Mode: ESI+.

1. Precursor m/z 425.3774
# minor
95.0848 [C7H11+], 109.0993, 123.1163 [C9H15+], 133.0992, 135.1170 [C10H15+], 137.1265, 149.1320 [C11H17+], 161.1331 [C12H17+], 163.1474 [C12H19+], 179.1719, 187.1491, 189.1631 [C14H21+], 191.1855, 193.1574 [C13H21O+], 195.1761, 203.1815, 205.1940 [C15H25+], 207.1744 [C14H23O+], 219.1727 [C15H23O+], 219.2113 [C16H27+], 221.1913, 233.2196, 259.2431 [C19H31+], 285.2617, 423.2653, 423.3587
# major
231.2105 [C17H27+]
# dominant
425.3769 [C30H49O+ (precursor)]
Ion formula C30H49O+; adduct and structure open. Confidence 0.99. It comes off at 8.8 min.
Candidates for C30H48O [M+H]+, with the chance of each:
- 13(18)-Oleanen-3-one, CC1(C)CCC2(C)CCC3(C)C(=C2C1)CCC1C2(C)CCC(=O)C(C)(C)C2CCC13C: 0.15
- Lupenone, C=C(C)C1CCC2(C)CCC3(C)C(CCC4C5(C)CCC(=O)C(C)(C)C5CCC43C)C12: 0.03
- something else: 0.82

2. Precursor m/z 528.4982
# minor
98.0958 [C6H12N+], 160.0778, 165.0718, 177.0950, 224.2344, 226.2403, 228.1078, 236.2367 [C16H30N+], 240.2688 [C16H34N+], 249.8642, 257.1512, 270.2136, 270.2762, 288.3004, 324.3866, 327.1964, 337.3449 [C23H45O+], 417.0684, 490.4402, 494.4735, 508.4659, 508.4993, 525.2931, 526.4976
# major
252.2694 [C17H34N+], 511.4926
# dominant
510.4857 [C32H64NO3+ loss of H2O], 528.5004 [C32H66NO4+ (precursor)]
Ion formula C32H66NO4+; adduct and structure open. Confidence 0.92. It comes off at 9.1 min.

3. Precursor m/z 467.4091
# minor
83.0849 [C6H11+], 97.0992, 98.9859, 103.0741, 109.1043, 111.1144, 123.1158 [C9H15+], 125.1333, 135.1129, 136.1755, 149.1385, 151.1479 [C11H19+], 153.1607, 155.0087, 179.1793 [C13H23+], 201.1584, 239.1487, 303.1496, 337.3465 [C23H45O+], 347.3317 [C24H43O+], 421.3467, 421.4008 [C28H53O2+ loss of CH2O2], 447.3726, 464.3710, 465.2805
# major
319.3356 [C23H43+], 467.4082 [C29H55O4+ (precursor)]
# dominant
85.0642 [C5H9O+]
Ion formula C29H55O4+; adduct and structure open. Confidence 0.91. It comes off at 8.5 min.

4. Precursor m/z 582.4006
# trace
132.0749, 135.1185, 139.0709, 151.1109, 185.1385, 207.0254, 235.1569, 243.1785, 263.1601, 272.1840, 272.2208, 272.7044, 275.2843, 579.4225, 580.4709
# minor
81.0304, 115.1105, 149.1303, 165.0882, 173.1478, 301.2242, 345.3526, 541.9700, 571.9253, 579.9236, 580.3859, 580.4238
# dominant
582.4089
No annotation. It comes off at 8.6 min.

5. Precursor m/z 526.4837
# trace
135.1128, 225.2351, 255.2496, 509.4043, 522.5905
# minor
224.2350, 237.2379, 254.2487 [C16H32NO+], 478.4694, 479.4632, 491.4661, 510.4743, 510.5006, 524.4905, 524.6108
# major
490.4602 [C32H60NO2+ loss of 2 H2O], 509.4778, 523.6038
# dominant
236.2359 [C16H30N+], 508.4698 [C32H62NO3+ loss of H2O]
Ion formula C32H64NO4+; adduct and structure open. Confidence 1.00. It comes off at 9.0 min.

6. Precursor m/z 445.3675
# trace
97.0992, 128.0611, 137.1313 [C10H17+], 149.0916, 149.1358, 163.0741 [C10H11O2+], 173.0964 [C12H13O+], 232.1367, 399.3275 [C27H43O2+ loss of C2H6O], 399.3677, 443.2913
# minor
83.0840, 164.0809, 166.0944, 177.0863, 189.0901 [C12H13O2+], 191.1033, 203.0979, 205.1215 [C13H17O2+], 219.1362 [C14H19O2+], 429.3723
# dominant
165.0897 [C10H13O2+], 427.3547 [C29H47O2+ loss of H2O], 428.3615 [C29H48O2+•]
Ion formula C29H49O3+; adduct and structure open. Class: Prenol lipids. Confidence 1.00. It comes off at 8.1 min.

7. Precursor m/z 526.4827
# trace
270.2855, 298.9533, 479.4926, 526.4825 [C32H64NO4+ (precursor)]
# minor
137.1306, 190.9015, 237.2415, 254.2448, 272.2642, 478.4593 [C31H60NO2+ loss of CH4O2], 491.4651, 495.8269, 510.4699, 524.5986
# major
224.2367 [C15H30N+], 490.4605 [C32H60NO2+ loss of 2 H2O], 509.4737, 523.6033
# dominant
236.2375 [C16H30N+], 508.4735 [C32H62NO3+ loss of H2O]
Ion formula C32H64NO4+; adduct and structure open. Confidence 0.99. It comes off at 9.0 min.

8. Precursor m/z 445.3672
# minor
81.0730, 97.1014 [C7H13+], 109.1027, 121.1015 [C9H13+], 123.1171 [C9H15+], 135.1151, 166.0940, 171.1207, 191.1053 [C12H15O2+], 201.1237, 203.1063 [C13H15O2+], 205.1149, 230.1290, 231.1408, 261.1805, 277.2117, 291.2477, 307.2601, 331.2670, 340.1793, 399.3129, 428.3602, 429.3807, 443.2940, 443.3361
# major
149.0948 [C10H13O+]
# dominant
165.0902 [C10H13O2+], 427.3572 [C29H47O2+ loss of H2O]
Ion formula C29H49O3+; adduct and structure open. Class: Prenol lipids. Confidence 0.98. It comes off at 7.4 min.

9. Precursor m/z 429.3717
# trace
85.0996, 97.1009 [C7H13+], 115.0521, 149.0951 [C10H13O+], 149.1348, 159.1250, 161.1337, 166.0937, 173.0921, 175.1125, 177.0878, 189.0880, 201.1264 [C14H17O+], 205.1184, 206.1235, 219.1395, 220.1407, 221.1176, 227.1476, 373.3193, 385.0778, 385.3457 [C27H45O+ loss of C2H4O], 413.3304
# minor
163.1104 [C11H15O+], 167.0693, 427.3044
# major
165.0900 [C10H13O2+]
# dominant
429.3714 [C29H49O2+ (precursor)]
Ion formula C29H49O2+; adduct and structure open. Confidence 0.98. It comes off at 9.1 min.

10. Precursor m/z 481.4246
# minor
83.0865, 123.1148, 151.1435, 152.1526, 167.1771, 209.2262 [C15H29+], 221.2286, 225.2130, 235.2404 [C17H31+], 337.3474 [C23H45O+], 351.3641, 352.3667, 365.3820, 436.4199, 449.6767, 479.5490
# major
87.0431 [C4H7O2+], 95.0839, 97.1005 [C7H13+], 103.0746 [C5H11O2+], 109.1012 [C8H13+], 111.1176 [C8H15+], 137.1316 [C10H17+], 333.3528 [C24H45+], 347.3683 [C25H47+]
# dominant
85.0638 [C5H9O+], 435.4195 [C29H55O2+ loss of CH2O2], 481.4247 [C30H57O4+ (precursor)]
Ion formula C30H57O4+; adduct and structure open. This ion alone may not settle the call. Confidence 0.92. It comes off at 8.7 min.

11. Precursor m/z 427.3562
# trace
81.0688 [C6H9+], 137.1313 [C10H17+], 219.1400, 233.1906 [C16H25O+], 289.2148 [C19H29O2+], 410.3438
# minor
83.0849 [C6H11+], 95.0842, 97.0993, 119.0878, 149.1301, 163.1114 [C11H15O+], 163.1492, 166.0941, 175.1474 [C13H19+], 177.0907 [C11H13O2+], 177.1623 [C13H21+], 189.1639 [C14H21+], 191.1091, 193.1567, 203.1064 [C13H15O2+], 205.1209 [C13H17O2+], 207.1768, 215.1793 [C16H23+], 345.2749
# major
409.3476 [C29H45O+ loss of H2O]
# dominant
165.0899 [C10H13O2+], 427.3554 [C29H47O2+ (precursor)]
Ion formula C29H47O2+; adduct and structure open. Class: Prenol lipids. Confidence 0.99. It comes off at 7.5 min.

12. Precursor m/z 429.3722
# trace
83.0831, 97.1016 [C7H13+], 165.1158, 173.1267, 177.1269 [C12H17O+], 187.1450, 191.1073 [C12H15O2+], 201.1271 [C14H17O+], 203.1456, 215.1383, 219.1335, 220.1338, 233.1577, 289.2083, 291.2749, 411.3590 [C29H47O+ loss of H2O], 414.3377, 419.2607, 427.3540
# minor
149.0955 [C10H13O+], 163.1109 [C11H15O+], 166.0925, 167.0696, 177.0903 [C11H13O2+], 205.1177, 427.2956
# major
165.0900 [C10H13O2+]
# dominant
429.3733 [C29H49O2+ (precursor)]
Ion formula C29H49O2+; adduct and structure open. Confidence 0.99. It comes off at 9.1 min.

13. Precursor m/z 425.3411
# minor
95.0849 [C7H11+], 121.1011 [C9H13+], 135.1148, 145.1030, 147.1155 [C11H15+], 149.1323 [C11H17+], 159.1163 [C12H15+], 161.1307, 163.1119 [C11H15O+], 163.1466, 173.1298, 175.1470 [C13H19+], 177.1638 [C13H21+], 187.1481 [C14H19+], 189.1606, 193.1596, 203.1758, 205.1588 [C14H21O+], 215.1789 [C16H23+], 219.1718, 231.1752 [C16H23O+], 297.2187 [C21H29O+], 367.2993 [C26H39O+ loss of C3H6O], 408.3342, 409.3445
# major
201.1639 [C15H21+]
# dominant
407.3284 [C29H43O+ loss of H2O], 425.3399 [C29H45O2+ (precursor)]
Ion formula C29H45O2+; adduct and structure open. Confidence 1.00. It comes off at 7.7 min.

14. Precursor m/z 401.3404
# trace
85.1009 [C6H13+], 191.0824, 193.1209 [C12H17O2+]
# minor
95.0843 [C7H11+], 111.1151, 125.1355, 139.1478 [C10H19+], 151.0749 [C9H11O2+], 163.0776, 178.0933, 275.1996 [C18H27O2+], 399.2759, 399.3076, 401.3404 [C27H45O2+ (precursor)]
# major
177.0907 [C11H13O2+], 191.1058 [C12H15O2+]
# dominant
137.0589 [C8H9O2+]
Ion formula C27H45O2+; adduct and structure open. Class: Prenol lipids. Confidence 0.99. It comes off at 7.5 min.
Candidates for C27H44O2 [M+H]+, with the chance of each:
- CC(=CCCC1(C)CCc2cc(O)cc(C)c2O1)CCCC(C)CCCC(C)C: 0.30
- something else: 0.70

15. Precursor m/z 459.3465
# trace
83.0855 [C6H11+], 109.0985, 423.3264 [C29H43O2+ loss of 2 H2O], 457.3479
# minor
97.1001 [C7H13+], 149.0947, 166.0938, 177.0910 [C11H13O2+], 191.1093, 199.1098, 205.1211 [C13H17O2+], 414.3471, 442.3405, 443.3474
# major
413.3411 [C28H45O2+ loss of CH2O2], 441.3362 [C29H45O3+ loss of H2O], 459.3480 [C29H47O4+ (precursor)]
# dominant
165.0897 [C10H13O2+]
Ion formula C29H47O4+; adduct and structure open. Class: Prenol lipids. Confidence 0.99. It comes off at 7.8 min.

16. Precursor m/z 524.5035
# trace
252.2702, 488.4677, 524.5057 [C33H66NO3+ (precursor)]
# minor
190.8981, 265.2716, 270.3086, 282.2788 [C18H36NO+], 480.5136 [C32H66NO+ loss of CO2], 481.5185, 489.4834, 507.5041
# major
264.2684 [C18H34N+], 506.4936 [C33H64NO2+ loss of H2O]
# dominant
522.5956
Cer 18:1;O2/15:0, C33H65NO3, [M+H]+; ceramide by its class-specific fragments. Double-bond positions are not determined. It comes off at 9.5 min.

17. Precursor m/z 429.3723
# trace
85.1005 [C6H13+], 137.0953 [C9H13O+], 149.0946, 163.1103, 164.0820, 175.1115 [C12H15O+], 177.0908 [C11H13O2+], 191.1046, 205.1217 [C13H17O2+], 219.1368 [C14H19O2+], 233.1543 [C15H21O2+], 303.2348
# minor
166.0917, 427.3046
# major
165.0896 [C10H13O2+]
# dominant
429.3724 [C29H49O2+ (precursor)]
Ion formula C29H49O2+; adduct and structure open. Class: Prenol lipids. Confidence 0.98. It comes off at 9.7 min.
Candidates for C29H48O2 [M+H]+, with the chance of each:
- Cc1c(C)c2c(c(C)c1O)CCC(C)(C=CCC(C)CCCC(C)CCCC(C)C)O2: 0.26
- something else: 0.74

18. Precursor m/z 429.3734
# trace
81.0666, 117.0672, 121.0610, 145.0682, 149.0982, 151.0720, 172.0857, 173.0956 [C12H13O+], 203.1435 [C14H19O+], 243.2182, 247.1454, 248.1719
# minor
137.0945, 163.1119 [C11H15O+], 164.0766, 164.1140, 166.0901, 173.1306, 177.0886, 191.1010, 219.1364 [C14H19O2+], 233.1524 [C15H21O2+], 289.2181, 427.4242
# major
427.3043
# dominant
165.0900 [C10H13O2+], 429.3726 [C29H49O2+ (precursor)]
Ion formula C29H49O2+; adduct and structure open. Confidence 0.97. It comes off at 9.7 min.

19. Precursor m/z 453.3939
# minor
85.0637 [C5H9O+], 85.1001 [C6H13+], 95.0843 [C7H11+], 113.1308, 139.1461, 151.1459, 153.1631 [C11H21+], 165.1624 [C12H21+], 207.2091 [C15H27+], 209.2261 [C15H29+], 223.2421 [C16H31+], 320.3359, 338.3473, 347.3302 [C24H43O+], 408.3878
# major
81.0690 [C6H9+], 83.0841, 109.1006 [C8H13+], 111.1164 [C8H15+], 123.1153, 125.1314 [C9H17+], 137.1314 [C10H17+], 407.3855 [C27H51O2+ loss of CH2O2]
# dominant
89.0585, 97.1004 [C7H13+], 319.3360 [C23H43+], 337.3455 [C23H45O+], 453.3932 [C28H53O4+ (precursor)]
Ion formula probably C28H53O4+. Confidence 0.81. It comes off at 8.3 min.

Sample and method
Sample origin: Homo sapiens
MS platform: maXis
Study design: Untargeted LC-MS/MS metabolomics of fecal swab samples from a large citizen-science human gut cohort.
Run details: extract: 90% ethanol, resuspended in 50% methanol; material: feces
Study: AmericanGut3K dataset
Repository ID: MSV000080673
